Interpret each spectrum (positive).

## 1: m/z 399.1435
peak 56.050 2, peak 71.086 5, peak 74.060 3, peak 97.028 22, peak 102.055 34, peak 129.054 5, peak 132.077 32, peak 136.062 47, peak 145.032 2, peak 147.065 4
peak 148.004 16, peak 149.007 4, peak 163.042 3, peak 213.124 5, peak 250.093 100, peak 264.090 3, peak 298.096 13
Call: C15H23N6O5S, [M]+: S-adenosyl-L-methionine or an isomer (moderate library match). c12ncn(C3OC(C[S+](C)CCC(N)C(=O)O)C(O)C3O)c1ncnc2N. Retention 2.1 min. CE 27.5.
Peak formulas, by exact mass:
  56.050 C3H6N+
  97.028 C5H5O2+
  102.055 C4H8NO2+
  136.062 C5H6N5+
  145.032 C6H9O2S+
  163.042 C6H11O3S+
  250.093 C10H12N5O3+
  264.090 C10H18NO5S+
  298.096 C11H16N5O3S+

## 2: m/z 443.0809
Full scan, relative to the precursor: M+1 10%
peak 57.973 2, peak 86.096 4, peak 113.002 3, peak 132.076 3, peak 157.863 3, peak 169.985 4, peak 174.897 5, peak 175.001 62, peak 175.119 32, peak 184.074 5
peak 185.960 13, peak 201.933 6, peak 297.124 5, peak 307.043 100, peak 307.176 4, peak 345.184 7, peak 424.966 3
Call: Not annotated. Retention 2.1 min. CE 27.5.

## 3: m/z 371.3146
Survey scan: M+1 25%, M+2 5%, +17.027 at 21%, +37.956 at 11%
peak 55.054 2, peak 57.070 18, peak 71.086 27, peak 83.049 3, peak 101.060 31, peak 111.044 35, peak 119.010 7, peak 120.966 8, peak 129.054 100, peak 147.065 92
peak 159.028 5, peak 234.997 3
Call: Level 2: Di(2-ethylhexyl) adipate | C22H42O4 | [M+H]+ | CCCCC(CC)COC(=O)CCCCC(=O)OCC(CC)CCCC Stereochemistry is not determined. Retention 2.1 min. CE 27.5.
Peak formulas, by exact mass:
  55.054 C4H7+
  57.070 C4H9+ from *CCCC
  71.086 C5H11+
  101.060 C5H9O2+
  111.044 C6H7O2+
  129.054 C6H9O3+
  147.065 C6H11O4+

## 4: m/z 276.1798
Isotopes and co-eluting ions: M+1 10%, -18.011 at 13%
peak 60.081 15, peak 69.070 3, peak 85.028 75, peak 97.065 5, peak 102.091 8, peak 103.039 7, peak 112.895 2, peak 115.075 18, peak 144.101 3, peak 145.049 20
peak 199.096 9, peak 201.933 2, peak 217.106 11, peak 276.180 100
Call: acylcarnitine; CAR 6:0;O; C13H25NO5; [M+H]+. Retention 2.2 min. CE 27.5.
Peak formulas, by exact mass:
  60.081 C3H10N+
  69.070 C5H9+
  85.028 C4H5O2+
  97.065 C6H9O+
  102.091 C5H12NO+
  103.039 C4H7O3+
  115.075 C6H11O2+
  144.101 C7H14NO2+
  145.049 C6H9O4+
  199.096 C10H15O4+ loss of C3H11NO
  217.106 C10H17O5+ loss of C3H9N
  276.180 C13H26NO5+ (precursor)

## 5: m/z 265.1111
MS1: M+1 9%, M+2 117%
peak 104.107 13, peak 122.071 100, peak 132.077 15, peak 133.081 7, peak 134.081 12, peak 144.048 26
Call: Composition C12H17N4OS+; not identified further. Retention 2.2 min. CE 27.5.
Peak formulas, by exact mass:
  122.071 C6H8N3+
  144.048 C6H10NOS+

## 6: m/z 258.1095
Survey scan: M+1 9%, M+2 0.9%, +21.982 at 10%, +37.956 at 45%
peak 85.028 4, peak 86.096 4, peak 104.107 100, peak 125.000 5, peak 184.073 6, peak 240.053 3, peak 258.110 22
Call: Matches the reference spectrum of Glycero-3-phosphocholine. Formula C8H21NO6P, ion [M]+, structure C[N+](C)(C)CCOP(=O)(O)OCC(O)CO. Retention 2.2 min. CE 27.5.
Peak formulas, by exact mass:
  86.096 C5H12N+
  104.107 C5H14NO+
  125.000 C2H6O4P+
  258.110 C8H21NO6P+ (precursor)

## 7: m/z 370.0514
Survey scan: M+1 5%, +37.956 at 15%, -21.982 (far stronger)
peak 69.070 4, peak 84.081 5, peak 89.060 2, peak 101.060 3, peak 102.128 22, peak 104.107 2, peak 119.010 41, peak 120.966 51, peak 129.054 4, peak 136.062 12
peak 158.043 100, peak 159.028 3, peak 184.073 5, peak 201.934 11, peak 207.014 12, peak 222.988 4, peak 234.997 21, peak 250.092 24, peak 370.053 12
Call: [M+Na]+ of C10H14N5O7P: adenosine 5'-monophosphate, Nc1ncnc2c1ncn2C1OC(COP(=O)(O)O)C(O)C1O, or an isomer much like it. Likely class: Purine nucleotides. Retention 2.2 min. CE 27.5.
Chance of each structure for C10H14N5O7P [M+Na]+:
  adenosine 5'-monophosphate, Nc1ncnc2c1ncn2C1OC(COP(=O)(O)O)C(O)C1O 0.34
  3'-AMP, Nc1ncnc2c1ncn2C1OC(CO)C(OP(=O)(O)O)C1O 0.03
  not listed 0.63
Peak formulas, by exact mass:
  84.081 C5H10N+
  119.010 C5H4NaO2+
  136.062 C5H6N5+
  158.043 C5H5N5Na+
  222.988 C6H5N2NaO4P+
  370.053 C10H14N5NaO7P+ (precursor)

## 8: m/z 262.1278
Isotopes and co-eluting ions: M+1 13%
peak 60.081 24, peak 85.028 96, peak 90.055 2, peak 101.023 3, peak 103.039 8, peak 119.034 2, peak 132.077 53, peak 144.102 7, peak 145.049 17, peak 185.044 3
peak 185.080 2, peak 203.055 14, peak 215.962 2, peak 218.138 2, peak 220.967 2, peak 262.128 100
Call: Lipid: CAR 4:1;O2 (C11H19NO6, [M+H]+). Retention 2.2 min. CE 27.5.
Peak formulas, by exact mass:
  60.081 C3H10N+
  85.028 C4H5O2+
  103.039 C4H7O3+
  144.102 C7H14NO2+
  145.049 C6H9O4+
  203.055 C8H11O6+ loss of C3H9N
  262.128 C11H20NO6+ (precursor)

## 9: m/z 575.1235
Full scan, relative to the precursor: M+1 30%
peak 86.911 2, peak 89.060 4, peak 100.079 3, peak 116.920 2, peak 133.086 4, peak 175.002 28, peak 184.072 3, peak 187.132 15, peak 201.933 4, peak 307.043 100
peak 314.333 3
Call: The ion is best explained as C23H27O17+. Retention 2.2 min. CE 27.5.
Peak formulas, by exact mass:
  187.132 C10H19O3+
  307.043 C14H11O8+

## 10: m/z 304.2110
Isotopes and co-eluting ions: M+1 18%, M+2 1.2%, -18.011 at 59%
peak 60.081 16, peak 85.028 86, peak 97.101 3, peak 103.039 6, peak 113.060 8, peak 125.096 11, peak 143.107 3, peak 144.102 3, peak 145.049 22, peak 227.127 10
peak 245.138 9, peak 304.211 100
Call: Fragments are those of a acylcarnitine. Mass fits CAR 8:0;O, C15H29NO5, as [M+H]+. Retention 2.3 min. CE 27.5.
Peak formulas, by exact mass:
  60.081 C3H10N+
  85.028 C4H5O2+
  103.039 C4H7O3+
  113.060 C6H9O2+
  125.096 C8H13O+
  145.049 C6H9O4+
  227.127 C12H19O4+ loss of C3H11NO
  245.138 C12H21O5+ loss of C3H9N
  304.211 C15H30NO5+ (precursor)

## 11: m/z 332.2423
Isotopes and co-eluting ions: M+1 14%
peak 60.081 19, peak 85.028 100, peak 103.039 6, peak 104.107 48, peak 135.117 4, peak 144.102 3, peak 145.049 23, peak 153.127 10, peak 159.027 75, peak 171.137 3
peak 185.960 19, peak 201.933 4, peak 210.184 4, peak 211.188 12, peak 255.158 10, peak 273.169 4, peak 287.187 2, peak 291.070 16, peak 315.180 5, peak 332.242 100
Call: [M+H]+ of CAR 10:0;O, C17H33NO5 (rule-based lipid annotation). The places of the oxygens and of any double bond are not determined. Retention 2.3 min. CE 27.5.
Peak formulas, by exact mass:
  60.081 C3H10N+
  85.028 C4H5O2+
  103.039 C4H7O3+
  104.107 C5H14NO+
  135.117 C10H15+
  145.049 C6H9O4+
  153.127 C10H17O+
  255.158 C14H23O4+ loss of C3H11NO
  273.169 C14H25O5+ loss of C3H9N
  332.242 C17H34NO5+ (precursor)

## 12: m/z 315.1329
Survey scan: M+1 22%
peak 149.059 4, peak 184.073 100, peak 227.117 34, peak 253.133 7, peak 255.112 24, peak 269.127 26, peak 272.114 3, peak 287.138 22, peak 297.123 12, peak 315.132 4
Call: Formula C17H18N2O4 ([M+H]+), rings plus double bonds: 10. No structure assigned. Retention 2.3 min. CE 27.5.
Peak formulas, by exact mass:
  149.059 C9H9O2+
  227.117 C14H15N2O+ loss of C3H4O3
  253.133 C16H17N2O+ loss of CH2O3
  255.112 C15H15N2O2+ loss of C2H4O2
  269.127 C16H17N2O2+ loss of CH2O2
  287.138 C16H19N2O3+ loss of CO
  297.123 C17H17N2O3+ loss of H2O
  315.132 C17H19N2O4+ (precursor)

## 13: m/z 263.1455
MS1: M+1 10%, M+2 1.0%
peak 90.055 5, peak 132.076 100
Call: Composition C8H19N6O4+; not identified further. Likely class: Carboxylic acids and derivatives. Retention 2.3 min. CE 27.5.
Peak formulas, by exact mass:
  90.055 C3H8NO2+
  132.076 C4H10N3O2+

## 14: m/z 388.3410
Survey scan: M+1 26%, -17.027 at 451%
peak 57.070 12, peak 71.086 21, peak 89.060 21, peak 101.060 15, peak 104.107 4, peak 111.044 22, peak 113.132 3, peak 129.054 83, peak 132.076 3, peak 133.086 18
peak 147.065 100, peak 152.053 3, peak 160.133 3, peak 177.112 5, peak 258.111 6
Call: [M+NH4]+ of C22H42O4: Di(2-ethylhexyl) adipate, CCCCC(CC)COC(=O)CCCCC(=O)OCC(CC)CCCC, or an isomer much like it. Likely class: Fatty Acyls. Retention 2.3 min. CE 27.5.
Chance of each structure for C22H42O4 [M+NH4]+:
  Di(2-ethylhexyl) adipate, CCCCC(CC)COC(=O)CCCCC(=O)OCC(CC)CCCC 0.46
  not listed 0.54
Peak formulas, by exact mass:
  57.070 C4H9+
  71.086 C5H11+
  101.060 C5H9O2+
  111.044 C6H7O2+
  129.054 C6H9O3+
  147.065 C6H11O4+

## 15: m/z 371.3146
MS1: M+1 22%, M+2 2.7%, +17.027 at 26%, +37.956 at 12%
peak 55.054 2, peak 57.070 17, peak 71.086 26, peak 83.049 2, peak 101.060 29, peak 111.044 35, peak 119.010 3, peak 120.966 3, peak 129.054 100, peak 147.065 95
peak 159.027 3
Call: [M+H]+ of Di(2-ethylhexyl) adipate (C22H42O4); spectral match. CCCCC(CC)COC(=O)CCCCC(=O)OCC(CC)CCCC. Retention 2.3 min. CE 27.5.
Peak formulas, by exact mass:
  55.054 C4H7+
  57.070 C4H9+ from *CCCC
  71.086 C5H11+
  101.060 C5H9O2+
  111.044 C6H7O2+
  129.054 C6H9O3+
  147.065 C6H11O4+

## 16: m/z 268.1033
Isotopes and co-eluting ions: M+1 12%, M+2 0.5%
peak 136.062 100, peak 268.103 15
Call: [M+H]+ of C10H13N5O4: Adenosine, Nc1ncnc2c1ncn2C1OC(CO)C(O)C1O. Likely class: Purine nucleosides. Retention 2.3 min. CE 27.5.
Chance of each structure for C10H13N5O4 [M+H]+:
  Adenosine, Nc1ncnc2c1ncn2C1OC(CO)C(O)C1O 0.90
  not listed 0.10
Peak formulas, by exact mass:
  136.062 C5H6N5+ protonated adenine
  268.103 C10H14N5O4+ (precursor)

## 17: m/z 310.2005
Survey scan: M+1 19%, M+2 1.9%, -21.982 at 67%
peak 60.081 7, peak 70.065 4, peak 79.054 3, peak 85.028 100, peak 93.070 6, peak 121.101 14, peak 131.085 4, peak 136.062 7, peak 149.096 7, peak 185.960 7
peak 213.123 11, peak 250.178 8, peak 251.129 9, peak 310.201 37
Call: acylcarnitine; CAR 10:3; C17H27NO4; [M+H]+. Retention 2.3 min. CE 27.5.
Peak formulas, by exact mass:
  60.081 C3H10N+
  85.028 C4H5O2+
  93.070 C7H9+
  121.101 C9H13+
  149.096 C10H13O+
  310.201 C17H28NO4+ (precursor)

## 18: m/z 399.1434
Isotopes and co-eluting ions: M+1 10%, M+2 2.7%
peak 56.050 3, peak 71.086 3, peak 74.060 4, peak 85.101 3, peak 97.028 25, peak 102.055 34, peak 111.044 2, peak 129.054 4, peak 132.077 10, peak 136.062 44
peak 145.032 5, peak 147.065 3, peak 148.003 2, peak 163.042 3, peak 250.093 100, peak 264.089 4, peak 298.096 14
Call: [M]+ of S-adenosyl-L-methionine (C15H23N6O5S); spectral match. C[S+](CCC(N)C(=O)O)CC1OC(n2cnc3c(N)ncnc32)C(O)C1O. Retention 2.4 min. CE 27.5.
Peak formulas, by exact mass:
  56.050 C3H6N+
  97.028 C5H5O2+
  102.055 C4H8NO2+ from *CCC(N)C(=O)O
  136.062 C5H6N5+ protonated adenine
  145.032 C6H9O2S+
  163.042 C6H11O3S+
  250.093 C10H12N5O3+ from *CC1OC(n2cnc3c(N)ncnc32)C(O)C1O
  264.089 C10H18NO5S+
  298.096 C11H16N5O3S+

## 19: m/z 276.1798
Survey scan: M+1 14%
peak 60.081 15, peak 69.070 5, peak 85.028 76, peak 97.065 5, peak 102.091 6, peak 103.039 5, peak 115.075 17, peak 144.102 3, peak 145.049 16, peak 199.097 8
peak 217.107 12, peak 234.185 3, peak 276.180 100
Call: Level 3: CAR 6:0;O | C13H25NO5 | [M+H]+. Retention 2.4 min. CE 27.5.
Peak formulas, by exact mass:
  60.081 C3H10N+
  69.070 C5H9+
  85.028 C4H5O2+
  97.065 C6H9O+
  102.091 C5H12NO+
  103.039 C4H7O3+
  115.075 C6H11O2+
  145.049 C6H9O4+
  199.097 C10H15O4+ loss of C3H11NO
  217.107 C10H17O5+ loss of C3H9N
  276.180 C13H26NO5+ (precursor)

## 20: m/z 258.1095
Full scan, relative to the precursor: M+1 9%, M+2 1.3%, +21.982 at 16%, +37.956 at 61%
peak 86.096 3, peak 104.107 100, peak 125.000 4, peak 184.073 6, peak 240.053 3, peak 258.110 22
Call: Glycero-3-phosphocholine, C8H21NO6P, [M]+, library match (level 2). SMILES C(COP(=O)(O)OCC(O)CO)[N+](C)(C)C. Retention 2.4 min. CE 27.5.
Peak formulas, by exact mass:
  86.096 C5H12N+
  104.107 C5H14NO+
  125.000 C2H6O4P+
  258.110 C8H21NO6P+ (precursor)

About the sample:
Acquired on: Thermo Q Exactive Orbitrap
Study design: Heart lipidomics of wild type and CHCHD10 S55L heterozygous knock-in mice fed a control or high fat diet from in utero until 75 days. The study tests how high fat diet alters the heart lipid profile in mutant versus wild type mice.
Method: positive mode
Run type: pooled QC
This injection: genotype: WT; sample source: Heart; chromatography: Reversed phase; Imtakt Cadenza CD-C18 (150 x 2.1mm, 3um)
Dataset: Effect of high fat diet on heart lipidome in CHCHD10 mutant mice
